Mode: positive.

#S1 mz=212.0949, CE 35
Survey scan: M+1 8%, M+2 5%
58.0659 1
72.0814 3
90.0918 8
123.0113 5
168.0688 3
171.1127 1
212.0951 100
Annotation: Composition C7H18NO4S+; not identified further. Class: Organic sulfonic acids and derivatives. Eluted at 17.2 min.
Candidates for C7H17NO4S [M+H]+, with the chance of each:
C[N+](C)(CCO)CCCS(=O)(=O)[O-]: 0.30
not listed: 0.70
Annotated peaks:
m/z 58.0659 C3H8N+ (C4H10O4S lost)
m/z 72.0814 C4H10N+ (C3H8O4S lost)
m/z 90.0918 C4H12NO+ (C3H6O3S lost)
m/z 123.0113 C3H7O3S+ (C4H11NO lost)
m/z 168.0688 C5H14NO3S+ (C2H4O lost)
m/z 212.0951 precursor

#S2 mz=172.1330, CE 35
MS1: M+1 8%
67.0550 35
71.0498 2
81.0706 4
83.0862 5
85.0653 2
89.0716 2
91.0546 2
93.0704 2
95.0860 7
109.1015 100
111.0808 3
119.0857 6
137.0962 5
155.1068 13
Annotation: Composition C9H18NO2+; not identified further. Eluted at 17.1 min.
Annotated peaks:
m/z 67.0550 C5H7+ (C4H11NO2 lost)
m/z 81.0706 C6H9+ (C3H9NO2 lost)
m/z 83.0862 C6H11+ (C3H7NO2 lost)
m/z 95.0860 C7H11+ (C2H7NO2 lost)
m/z 109.1015 C8H13+ (CH5NO2 lost)
m/z 119.0857 C9H11+ (2 H2O + NH3 lost)
m/z 137.0962 C9H13O+ (H2O + NH3 lost)
m/z 155.1068 C9H15O2+ (NH3 lost)

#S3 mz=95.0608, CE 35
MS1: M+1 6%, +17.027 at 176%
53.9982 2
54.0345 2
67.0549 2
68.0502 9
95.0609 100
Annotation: C5H7N2+; most likely C5H6N2 as [M+H]+. No structure assigned. Eluted at 17.0 min.
Candidates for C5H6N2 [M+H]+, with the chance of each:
Glutaronitrile, N#CCCCC#N: 0.15
2-methylpyrazine, Cc1cnccn1: 0.07
not listed: 0.78
Annotated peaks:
m/z 54.0345 C3H4N+ (C2H3N lost)
m/z 68.0502 C4H6N+ (HCN lost)
m/z 95.0609 precursor

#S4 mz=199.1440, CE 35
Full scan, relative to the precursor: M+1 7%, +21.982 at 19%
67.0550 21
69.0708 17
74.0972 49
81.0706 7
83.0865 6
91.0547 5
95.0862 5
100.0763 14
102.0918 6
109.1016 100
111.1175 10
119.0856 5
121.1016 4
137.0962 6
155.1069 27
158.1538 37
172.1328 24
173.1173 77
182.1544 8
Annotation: Composition C10H19N2O2+; not identified further. Eluted at 17.0 min.
Annotated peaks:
m/z 67.0550 C5H7+ (C5H12N2O2 lost)
m/z 69.0708 C5H9+ (C5H10N2O2 lost)
m/z 74.0972 C4H12N+ (C6H7NO2 lost)
m/z 81.0706 C6H9+ (C4H10N2O2 lost)
m/z 83.0865 C6H11+ (C4H8N2O2 lost)
m/z 91.0547 C7H7+ (C3H12N2O2 lost)
m/z 95.0862 C7H11+ (C3H8N2O2 lost)
m/z 100.0763 C5H10NO+ (C5H9NO lost)
m/z 102.0918 C5H12NO+ (C5H7NO lost)
m/z 109.1016 C8H13+ (C2H6N2O2 lost)
m/z 111.1175 C8H15+ (C2H4N2O2 lost)
m/z 119.0856 C9H11+ (CH8N2O2 lost)
m/z 121.1016 C9H13+ (CH6N2O2 lost)
m/z 137.0962 C9H13O+ (CH6N2O lost)
m/z 155.1069 C9H15O2+ (CH4N2 lost)
m/z 172.1328 C9H18NO2+ (HCN lost)

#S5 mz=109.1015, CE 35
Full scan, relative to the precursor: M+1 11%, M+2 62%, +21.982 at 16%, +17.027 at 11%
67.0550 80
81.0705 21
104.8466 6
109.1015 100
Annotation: Composition C8H13+; not identified further. Eluted at 17.0 min.
Annotated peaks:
m/z 67.0550 C5H7+ (C3H6 lost)
m/z 81.0705 C6H9+ (C2H4 lost)
m/z 109.1015 precursor

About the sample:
Run details: a blank or control run
